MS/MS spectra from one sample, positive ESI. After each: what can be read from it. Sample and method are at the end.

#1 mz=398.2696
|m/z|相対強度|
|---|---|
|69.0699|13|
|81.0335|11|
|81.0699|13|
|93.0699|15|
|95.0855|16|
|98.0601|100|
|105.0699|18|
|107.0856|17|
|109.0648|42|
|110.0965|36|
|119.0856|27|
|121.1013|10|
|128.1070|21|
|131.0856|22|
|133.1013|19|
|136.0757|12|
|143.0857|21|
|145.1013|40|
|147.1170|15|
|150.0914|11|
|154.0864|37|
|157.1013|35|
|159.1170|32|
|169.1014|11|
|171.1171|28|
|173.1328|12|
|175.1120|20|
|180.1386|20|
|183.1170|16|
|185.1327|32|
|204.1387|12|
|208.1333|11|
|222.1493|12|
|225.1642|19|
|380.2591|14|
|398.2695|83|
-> Tentative composition C25H36NO3+. RT = 9.0 min.
Peak assignments: 69.0699 C5H9+; 81.0335 C5H5O+; 81.0699 C6H9+; 93.0699 C7H9+; 95.0855 C7H11+; 98.0601 C5H8NO+; 105.0699 C8H9+; 107.0856 C8H11+; 109.0648 C7H9O+; 110.0965 C7H12N+; 119.0856 C9H11+; 121.1013 C9H13+; 128.1070 C7H14NO+; 131.0856 C10H11+; 136.0757 C8H10NO+; 143.0857 C11H11+; 145.1013 C11H13+; 147.1170 C11H15+; 150.0914 C9H12NO+; 154.0864 C8H12NO2+; 157.1013 C12H13+; 159.1170 C12H15+; 169.1014 C13H13+; 171.1171 C13H15+; 173.1328 C13H17+; 175.1120 C12H15O+; 180.1386 C11H18NO+; 183.1170 C14H15+; 185.1327 C14H17+; 204.1387 C13H18NO+; 208.1333 C12H18NO2+; 222.1493 C13H20NO2+; 225.1642 C17H21+; 380.2591 C25H34NO2+ (H2O lost); 398.2695 C25H36NO3+ (precursor)

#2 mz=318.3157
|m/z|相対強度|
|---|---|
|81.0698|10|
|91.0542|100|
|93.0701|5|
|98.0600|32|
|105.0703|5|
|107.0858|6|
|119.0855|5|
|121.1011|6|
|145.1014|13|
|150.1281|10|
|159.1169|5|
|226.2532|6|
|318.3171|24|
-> Composition C22H40N+; not identified further. Class: Benzene and substituted derivatives. RT = 9.7 min.
Structure candidates for C22H40N [M]+, most likely first: Benzalkonium, CCCCCCCCCCCCC[N+](C)(C)Cc1ccccc1, p=0.20; CCCCCCCCCCC(C)[N+](C)(CC)Cc1ccccc1 (in silico), p=0.06; other, p=0.74
Peak assignments: 81.0698 C6H9+; 91.0542 C7H7+; 93.0701 C7H9+; 105.0703 C8H9+; 107.0858 C8H11+; 119.0855 C9H11+; 121.1011 C9H13+; 145.1014 C11H13+; 150.1281 C10H16N+; 159.1169 C12H15+; 226.2532 C15H32N+ (C7H8 lost); 318.3171 C22H40N+ (precursor)

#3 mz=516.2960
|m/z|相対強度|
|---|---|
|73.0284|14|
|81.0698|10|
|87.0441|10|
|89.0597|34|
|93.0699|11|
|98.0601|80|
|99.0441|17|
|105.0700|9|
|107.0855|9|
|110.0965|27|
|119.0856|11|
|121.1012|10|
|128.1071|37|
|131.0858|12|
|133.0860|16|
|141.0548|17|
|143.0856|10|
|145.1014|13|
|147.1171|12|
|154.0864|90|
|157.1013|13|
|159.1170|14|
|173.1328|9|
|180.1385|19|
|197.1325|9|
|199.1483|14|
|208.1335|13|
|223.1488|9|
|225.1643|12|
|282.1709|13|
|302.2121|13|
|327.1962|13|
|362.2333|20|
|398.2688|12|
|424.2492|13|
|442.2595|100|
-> Composition C29H42NO7+; not identified further. RT = 8.9 min.
Peak assignments: 73.0284 C3H5O2+; 81.0698 C6H9+; 87.0441 C4H7O2+; 93.0699 C7H9+; 98.0601 C5H8NO+; 99.0441 C5H7O2+; 105.0700 C8H9+; 107.0855 C8H11+; 110.0965 C7H12N+; 119.0856 C9H11+; 121.1012 C9H13+; 128.1071 C7H14NO+; 131.0858 C10H11+; 141.0548 C7H9O3+; 143.0856 C11H11+; 145.1014 C11H13+; 147.1171 C11H15+; 154.0864 C8H12NO2+; 157.1013 C12H13+; 159.1170 C12H15+; 173.1328 C13H17+; 180.1385 C11H18NO+; 197.1325 C15H17+; 199.1483 C15H19+; 208.1335 C12H18NO2+; 223.1488 C17H19+; 225.1643 C17H21+; 282.1709 C15H24NO4+; 302.2121 C19H28NO2+; 327.1962 C21H27O3+; 362.2333 C21H32NO4+; 398.2688 C25H36NO3+; 424.2492 C26H34NO4+ (C3H8O3 lost); 442.2595 C26H36NO5+ (C3H6O2 lost)

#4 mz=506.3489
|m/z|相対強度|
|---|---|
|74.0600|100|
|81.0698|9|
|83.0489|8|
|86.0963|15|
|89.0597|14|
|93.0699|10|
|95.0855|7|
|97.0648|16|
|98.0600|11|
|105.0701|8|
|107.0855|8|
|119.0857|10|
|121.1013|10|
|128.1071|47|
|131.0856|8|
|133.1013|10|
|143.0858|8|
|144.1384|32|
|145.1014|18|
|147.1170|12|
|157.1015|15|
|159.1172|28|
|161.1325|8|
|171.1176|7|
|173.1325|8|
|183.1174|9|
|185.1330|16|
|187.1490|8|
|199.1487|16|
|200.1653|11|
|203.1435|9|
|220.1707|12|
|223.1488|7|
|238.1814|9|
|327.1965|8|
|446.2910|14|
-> Tentative composition C29H48NO6+. RT = 9.7 min.
Peak assignments: 74.0600 C3H8NO+; 81.0698 C6H9+; 83.0489 C5H7O+; 86.0963 C5H12N+; 93.0699 C7H9+; 95.0855 C7H11+; 97.0648 C6H9O+; 98.0600 C5H8NO+; 105.0701 C8H9+; 107.0855 C8H11+; 119.0857 C9H11+; 121.1013 C9H13+; 128.1071 C7H14NO+; 131.0856 C10H11+; 143.0858 C11H11+; 144.1384 C8H18NO+; 145.1014 C11H13+; 147.1170 C11H15+; 157.1015 C12H13+; 159.1172 C12H15+; 161.1325 C12H17+; 171.1176 C13H15+; 173.1325 C13H17+; 183.1174 C14H15+; 185.1330 C14H17+; 187.1490 C14H19+; 199.1487 C15H19+; 200.1653 C11H22NO2+; 203.1435 C14H19O+; 220.1707 C14H22NO+; 223.1488 C17H19+; 446.2910 C26H40NO5+ (C3H8O lost)

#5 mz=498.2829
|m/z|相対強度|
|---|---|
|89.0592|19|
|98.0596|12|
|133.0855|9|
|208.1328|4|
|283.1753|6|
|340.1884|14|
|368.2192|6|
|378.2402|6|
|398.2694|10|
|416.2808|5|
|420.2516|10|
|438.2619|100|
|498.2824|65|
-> C27H41NNaO6+; most likely C27H41NO6 as [M+Na]+. No structure assigned. RT = 9.8 min.
Structure candidates for C27H41NO6 [M+Na]+, most likely first: CC(=O)OC(C)C=CC(=O)NC1CC(C)C(CC=C(C)C=CC2CC3(CCO2)OC3C)OC1C, p=0.04; CC(=O)CC1CC2(CO2)CC(C=CC(C)=CCC2OC(C)C(NC(=O)C=CC(C)O)CC2C)O1, p=0.04; CC(=O)OC(C)C=CC(=O)NC1CCC(CC=C(C)C=CC2OC(C)(C)CC3(CO3)C2O)CC1, p=0.04; other, p=0.88
Peak assignments: 98.0596 C5H8NO+; 208.1328 C12H18NO2+; 340.1884 C19H27NNaO3+; 368.2192 C21H31NNaO3+; 378.2402 C23H33NNaO2+; 398.2694 C25H36NO3+; 416.2808 C25H38NO4+ (C2H3NaO2 lost); 420.2516 C25H35NNaO3+ (C2H6O3 lost); 438.2619 C25H37NNaO4+ (C2H4O2 lost); 498.2824 C27H41NNaO6+ (precursor)

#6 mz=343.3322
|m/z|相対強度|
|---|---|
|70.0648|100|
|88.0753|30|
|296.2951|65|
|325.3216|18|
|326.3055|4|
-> C20H43N2O2+; most likely C20H42N2O2 as [M+H]+. No structure assigned. RT = 9.4 min.
Peak assignments: 70.0648 C4H8N+; 88.0753 C4H10NO+; 296.2951 C19H38NO+ (CH5NO lost); 325.3216 C20H41N2O+ (H2O lost); 326.3055 C20H40NO2+ (NH3 lost)

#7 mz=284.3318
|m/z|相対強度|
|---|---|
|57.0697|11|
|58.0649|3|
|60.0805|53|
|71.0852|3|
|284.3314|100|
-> C19H42N+; most likely C19H42N as [M]+. No structure assigned. Class: Organonitrogen compounds. RT = 9.8 min.
Structure candidates for C19H42N [M]+, most likely first: cetrimonium, CCCCCCCCCCCCCCCC[N+](C)(C)C, p=0.18; other, p=0.82
Peak assignments: 57.0697 C4H9+; 58.0649 C3H8N+; 60.0805 C3H10N+; 71.0852 C5H11+; 284.3314 C19H42N+ (precursor)

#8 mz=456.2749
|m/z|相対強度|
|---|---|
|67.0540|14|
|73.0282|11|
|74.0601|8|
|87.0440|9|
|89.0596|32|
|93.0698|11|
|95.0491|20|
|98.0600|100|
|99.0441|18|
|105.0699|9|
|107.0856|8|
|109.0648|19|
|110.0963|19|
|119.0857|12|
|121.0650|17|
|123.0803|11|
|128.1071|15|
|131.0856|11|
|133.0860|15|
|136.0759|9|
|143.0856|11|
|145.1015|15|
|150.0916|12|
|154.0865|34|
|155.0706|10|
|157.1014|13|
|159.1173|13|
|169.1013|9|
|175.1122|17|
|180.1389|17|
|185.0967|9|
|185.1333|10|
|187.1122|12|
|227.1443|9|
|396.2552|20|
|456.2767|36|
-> Composition C27H38NO5+; not identified further. RT = 9.2 min.
Peak assignments: 67.0540 C5H7+; 73.0282 C3H5O2+; 74.0601 C3H8NO+; 87.0440 C4H7O2+; 93.0698 C7H9+; 95.0491 C6H7O+; 98.0600 C5H8NO+; 99.0441 C5H7O2+; 105.0699 C8H9+; 107.0856 C8H11+; 109.0648 C7H9O+; 110.0963 C7H12N+; 119.0857 C9H11+; 121.0650 C8H9O+; 123.0803 C8H11O+; 128.1071 C7H14NO+; 131.0856 C10H11+; 136.0759 C8H10NO+; 143.0856 C11H11+; 145.1015 C11H13+; 150.0916 C9H12NO+; 154.0865 C8H12NO2+; 155.0706 C8H11O3+; 157.1014 C12H13+; 159.1173 C12H15+; 169.1013 C13H13+; 175.1122 C12H15O+; 180.1389 C11H18NO+; 185.0967 C13H13O+; 185.1333 C14H17+; 187.1122 C13H15O+; 396.2552 C25H34NO3+ (C2H4O2 lost); 456.2767 C27H38NO5+ (precursor)

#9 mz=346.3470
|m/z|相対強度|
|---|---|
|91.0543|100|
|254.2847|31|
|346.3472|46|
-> C24H44N+; most likely C24H44N as [M]+. No structure assigned. Class: Benzene and substituted derivatives. RT = 9.9 min.
Structure candidates for C24H44N [M]+, most likely first: benzyl-dimethyl-pentadecylazanium, CCCCCCCCCCCCCCC[N+](C)(C)Cc1ccccc1, p=0.45; benzyl-bis(2-ethylhexyl)-methylazanium, CCCCC(CC)C[N+](C)(Cc1ccccc1)CC(CC)CCCC, p=0.03; other, p=0.52
Peak assignments: 91.0543 C7H7+; 254.2847 C17H36N+ (C7H8 lost); 346.3472 C24H44N+ (precursor)

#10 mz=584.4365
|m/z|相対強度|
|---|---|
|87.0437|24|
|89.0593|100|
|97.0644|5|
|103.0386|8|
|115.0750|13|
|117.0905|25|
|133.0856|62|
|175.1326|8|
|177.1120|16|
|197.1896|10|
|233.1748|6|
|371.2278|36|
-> C29H62NO10+; most likely C29H58O10 as [M+NH4]+. No structure assigned. RT = 10.1 min.
Structure candidates for C29H58O10 [M+NH4]+, most likely first: CCCCCCCCCCCCC(=O)OCCOCCOCCOCCOCCOCCOCCOCCO (in silico), p=0.11; other, p=0.89
Peak assignments: 87.0437 C4H7O2+; 89.0593 C4H9O2+; 97.0644 C6H9O+; 103.0386 C4H7O3+; 115.0750 C6H11O2+; 117.0905 C6H13O2+; 175.1326 C9H19O3+; 177.1120 C8H17O4+; 197.1896 C13H25O+; 233.1748 C12H25O4+; 371.2278 C16H35O9+

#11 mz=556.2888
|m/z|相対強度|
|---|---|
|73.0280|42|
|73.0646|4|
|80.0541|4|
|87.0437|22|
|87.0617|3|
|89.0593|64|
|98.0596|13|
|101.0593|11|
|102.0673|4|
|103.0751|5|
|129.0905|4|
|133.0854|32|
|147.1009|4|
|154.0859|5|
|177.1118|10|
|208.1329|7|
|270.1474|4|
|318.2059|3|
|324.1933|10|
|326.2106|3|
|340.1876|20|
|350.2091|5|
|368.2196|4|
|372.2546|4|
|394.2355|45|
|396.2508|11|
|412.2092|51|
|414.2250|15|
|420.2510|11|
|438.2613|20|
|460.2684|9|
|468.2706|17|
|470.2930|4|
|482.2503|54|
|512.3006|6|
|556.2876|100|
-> C29H43NNaO8+; most likely C29H43NO8 as [M+Na]+. No structure assigned. RT = 8.9 min.
Peak assignments: 73.0280 C3H5O2+; 73.0646 C4H9O+; 87.0437 C4H7O2+; 98.0596 C5H8NO+; 101.0593 C5H9O2+; 103.0751 C5H11O2+; 129.0905 C7H13O2+; 147.1009 C7H15O3+; 154.0859 C8H12NO2+; 208.1329 C12H18NO2+; 270.1474 C15H21NNaO2+; 318.2059 C19H28NO3+; 324.1933 C19H27NNaO2+; 340.1876 C19H27NNaO3+; 350.2091 C21H29NNaO2+; 368.2196 C21H31NNaO3+; 372.2546 C23H34NO3+; 394.2355 C23H33NNaO3+; 396.2508 C23H35NNaO3+; 412.2092 C22H31NNaO5+; 414.2250 C22H33NNaO5+; 420.2510 C25H35NNaO3+; 438.2613 C25H37NNaO4+; 468.2706 C26H39NNaO5+ (C3H4O3 lost); 482.2503 C26H37NNaO6+ (C3H6O2 lost); 512.3006 C28H43NNaO6+ (CO2 lost); 556.2876 C29H43NNaO8+ (precursor)

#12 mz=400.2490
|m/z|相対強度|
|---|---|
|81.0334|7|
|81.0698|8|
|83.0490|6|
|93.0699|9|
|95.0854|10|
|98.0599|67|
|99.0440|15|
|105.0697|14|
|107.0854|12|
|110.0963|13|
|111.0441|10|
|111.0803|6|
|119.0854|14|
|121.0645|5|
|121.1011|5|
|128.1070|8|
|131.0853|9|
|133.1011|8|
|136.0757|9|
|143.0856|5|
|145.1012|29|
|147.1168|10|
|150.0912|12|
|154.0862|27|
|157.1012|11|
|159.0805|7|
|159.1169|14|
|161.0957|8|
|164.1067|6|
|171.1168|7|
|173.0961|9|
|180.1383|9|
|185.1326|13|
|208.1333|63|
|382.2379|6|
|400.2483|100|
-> Composition C24H34NO4+; not identified further. RT = 9.1 min.
Peak assignments: 81.0334 C5H5O+; 81.0698 C6H9+; 83.0490 C5H7O+; 93.0699 C7H9+; 95.0854 C7H11+; 98.0599 C5H8NO+; 99.0440 C5H7O2+; 105.0697 C8H9+; 107.0854 C8H11+; 110.0963 C7H12N+; 111.0441 C6H7O2+; 111.0803 C7H11O+; 119.0854 C9H11+; 121.0645 C8H9O+; 121.1011 C9H13+; 128.1070 C7H14NO+; 131.0853 C10H11+; 136.0757 C8H10NO+; 143.0856 C11H11+; 145.1012 C11H13+; 147.1168 C11H15+; 150.0912 C9H12NO+; 154.0862 C8H12NO2+; 157.1012 C12H13+; 159.0805 C11H11O+; 159.1169 C12H15+; 161.0957 C11H13O+; 164.1067 C10H14NO+; 171.1168 C13H15+; 173.0961 C12H13O+; 180.1383 C11H18NO+; 185.1326 C14H17+; 208.1333 C12H18NO2+; 382.2379 C24H32NO3+ (H2O lost); 400.2483 C24H34NO4+ (precursor)

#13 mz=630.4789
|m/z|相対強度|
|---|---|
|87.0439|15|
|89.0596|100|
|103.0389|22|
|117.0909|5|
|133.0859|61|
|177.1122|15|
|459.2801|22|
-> C31H68NO11+; most likely C31H64O11 as [M+NH4]+. No structure assigned. Class: Organooxygen compounds. RT = 10.5 min.
Structure candidates for C31H64O11 [M+NH4]+, most likely first: CCCCCCCCCCCOCCOCCOCCOCCOCCOCCOCCOCCOCCOCCO, p=0.13; CCCCCCCCCC(C)OCCOCCOCCOCCOCCOCCOCCOCCOCCOCCO (in silico), p=0.03; other, p=0.84
Peak assignments: 87.0439 C4H7O2+; 89.0596 C4H9O2+; 103.0389 C4H7O3+; 117.0909 C6H13O2+; 177.1122 C8H17O4+; 459.2801 C20H43O11+

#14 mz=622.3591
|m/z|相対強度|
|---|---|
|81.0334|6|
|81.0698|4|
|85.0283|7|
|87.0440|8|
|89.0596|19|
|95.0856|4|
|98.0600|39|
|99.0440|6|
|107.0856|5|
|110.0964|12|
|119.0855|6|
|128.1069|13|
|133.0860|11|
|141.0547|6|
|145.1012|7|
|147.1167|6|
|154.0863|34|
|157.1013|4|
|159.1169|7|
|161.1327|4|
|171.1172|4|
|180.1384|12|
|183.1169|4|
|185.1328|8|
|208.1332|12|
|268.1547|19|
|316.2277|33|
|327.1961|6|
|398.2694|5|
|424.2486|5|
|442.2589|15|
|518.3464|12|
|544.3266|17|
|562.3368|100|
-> Composition C33H52NO10+; not identified further. RT = 9.1 min.
Structure candidates for C33H51NO10 [M+H]+, most likely first: CCOC(C)OC1C(C=CC(C)=CCC2OC(C)C(NC(=O)C=CC(C)OC(C)=O)CC2C)OC(CC(=O)OC)CC12CO2, p=0.13; CCCCC(=O)OCC1(O)CC(C=CC(C)=CCC2OC(C)C(NC(=O)C=CC(C)OC(C)=O)CC2C)OC(CC(=O)O)C1 (in silico), p=0.05; other, p=0.82
Peak assignments: 81.0334 C5H5O+; 81.0698 C6H9+; 85.0283 C4H5O2+; 87.0440 C4H7O2+; 89.0596 C4H9O2+; 95.0856 C7H11+; 98.0600 C5H8NO+; 99.0440 C5H7O2+; 107.0856 C8H11+; 110.0964 C7H12N+; 119.0855 C9H11+; 128.1069 C7H14NO+; 141.0547 C7H9O3+; 145.1012 C11H13+; 147.1167 C11H15+; 154.0863 C8H12NO2+; 157.1013 C12H13+; 159.1169 C12H15+; 161.1327 C12H17+; 171.1172 C13H15+; 180.1384 C11H18NO+; 183.1169 C14H15+; 185.1328 C14H17+; 208.1332 C12H18NO2+; 268.1547 C14H22NO4+; 316.2277 C20H30NO2+; 327.1961 C21H27O3+; 398.2694 C25H36NO3+; 442.2589 C26H36NO5+; 518.3464 C30H48NO6+; 544.3266 C31H46NO7+ (C2H6O3 lost); 562.3368 C31H48NO8+ (C2H4O2 lost)

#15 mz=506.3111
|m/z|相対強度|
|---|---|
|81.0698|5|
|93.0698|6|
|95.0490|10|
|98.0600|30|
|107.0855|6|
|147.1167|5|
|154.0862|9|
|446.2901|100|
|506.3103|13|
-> C28H44NO7+; most likely C28H43NO7 as [M+H]+. No structure assigned. RT = 9.5 min.
Peak assignments: 81.0698 C6H9+; 93.0698 C7H9+; 95.0490 C6H7O+; 98.0600 C5H8NO+; 107.0855 C8H11+; 147.1167 C11H15+; 154.0862 C8H12NO2+; 446.2901 C26H40NO5+ (C2H4O2 lost); 506.3103 C28H44NO7+ (precursor)

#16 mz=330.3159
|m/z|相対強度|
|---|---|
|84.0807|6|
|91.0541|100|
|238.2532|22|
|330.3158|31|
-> Composition C23H40N+; not identified further. RT = 9.6 min.
Peak assignments: 84.0807 C5H10N+; 91.0541 C7H7+; 238.2532 C16H32N+ (C7H8 lost); 330.3158 C23H40N+ (precursor)

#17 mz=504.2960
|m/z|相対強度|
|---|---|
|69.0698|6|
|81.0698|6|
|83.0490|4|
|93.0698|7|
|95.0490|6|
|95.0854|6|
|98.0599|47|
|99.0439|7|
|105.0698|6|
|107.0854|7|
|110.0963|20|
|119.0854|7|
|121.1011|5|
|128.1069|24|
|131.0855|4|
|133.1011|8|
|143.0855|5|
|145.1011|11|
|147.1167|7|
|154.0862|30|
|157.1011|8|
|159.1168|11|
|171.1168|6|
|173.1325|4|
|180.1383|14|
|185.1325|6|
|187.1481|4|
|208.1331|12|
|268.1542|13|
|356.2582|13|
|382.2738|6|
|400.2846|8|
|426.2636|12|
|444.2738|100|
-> C28H42NO7+; most likely C28H41NO7 as [M+H]+. No structure assigned. RT = 9.3 min.
Structure candidates, most likely first: CC(=O)OC(C)C=CC(=O)NC1CC(C)C(CC=C(C)C=CC2OC3(CC3)CC3(CO3)C2O)OC1C as [M+H]+, p=0.18; Spliceostatin B, C=C1CC(C=CC(C)=CCC2OC(C)C(NC(=O)C=CC(C)OC(C)=O)CC2C)OC(CC(=O)O)C1 as [M+H]+, p=0.09; COC1(C)CC2(CO2)C(O)C(C=CC(C)=CCC2OC(C)C(NC(=O)C=CC(C)OC(C)=O)CC2C)O1 as [M+H-H2O]+, p=0.03; other, p=0.70
Peak assignments: 69.0698 C5H9+; 81.0698 C6H9+; 83.0490 C5H7O+; 93.0698 C7H9+; 95.0490 C6H7O+; 95.0854 C7H11+; 98.0599 C5H8NO+; 99.0439 C5H7O2+; 105.0698 C8H9+; 107.0854 C8H11+; 110.0963 C7H12N+; 119.0854 C9H11+; 121.1011 C9H13+; 128.1069 C7H14NO+; 131.0855 C10H11+; 143.0855 C11H11+; 145.1011 C11H13+; 147.1167 C11H15+; 154.0862 C8H12NO2+; 157.1011 C12H13+; 159.1168 C12H15+; 171.1168 C13H15+; 173.1325 C13H17+; 180.1383 C11H18NO+; 185.1325 C14H17+; 187.1481 C14H19+; 208.1331 C12H18NO2+; 268.1542 C14H22NO4+; 356.2582 C23H34NO2+; 382.2738 C25H36NO2+; 400.2846 C25H38NO3+; 426.2636 C26H36NO4+ (C2H6O3 lost); 444.2738 C26H38NO5+ (C2H4O2 lost)

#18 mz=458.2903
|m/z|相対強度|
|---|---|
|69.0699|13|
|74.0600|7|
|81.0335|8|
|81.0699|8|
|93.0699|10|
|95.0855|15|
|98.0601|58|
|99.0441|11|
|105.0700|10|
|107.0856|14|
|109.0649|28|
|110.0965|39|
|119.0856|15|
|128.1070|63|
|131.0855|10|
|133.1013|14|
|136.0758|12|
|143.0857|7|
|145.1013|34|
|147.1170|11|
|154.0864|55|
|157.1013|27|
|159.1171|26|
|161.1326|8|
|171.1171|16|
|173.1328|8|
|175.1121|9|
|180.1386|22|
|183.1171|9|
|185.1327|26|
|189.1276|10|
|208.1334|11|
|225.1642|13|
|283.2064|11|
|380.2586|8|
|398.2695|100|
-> Composition C27H40NO5+; not identified further. RT = 8.7 min.
Peak assignments: 69.0699 C5H9+; 74.0600 C3H8NO+; 81.0335 C5H5O+; 81.0699 C6H9+; 93.0699 C7H9+; 95.0855 C7H11+; 98.0601 C5H8NO+; 99.0441 C5H7O2+; 105.0700 C8H9+; 107.0856 C8H11+; 109.0649 C7H9O+; 110.0965 C7H12N+; 119.0856 C9H11+; 128.1070 C7H14NO+; 131.0855 C10H11+; 136.0758 C8H10NO+; 143.0857 C11H11+; 145.1013 C11H13+; 147.1170 C11H15+; 154.0864 C8H12NO2+; 157.1013 C12H13+; 159.1171 C12H15+; 161.1326 C12H17+; 171.1171 C13H15+; 173.1328 C13H17+; 175.1121 C12H15O+; 180.1386 C11H18NO+; 183.1171 C14H15+; 185.1327 C14H17+; 189.1276 C13H17O+; 208.1334 C12H18NO2+; 225.1642 C17H21+; 283.2064 C20H27O+; 380.2586 C25H34NO2+ (C2H6O3 lost); 398.2695 C25H36NO3+ (C2H4O2 lost)

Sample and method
Species: Burkholderia
MS platform: Orbitrap ID-X
Extract: XAD resin
Method: Orbitrap ID-X LC-MS/MS
Data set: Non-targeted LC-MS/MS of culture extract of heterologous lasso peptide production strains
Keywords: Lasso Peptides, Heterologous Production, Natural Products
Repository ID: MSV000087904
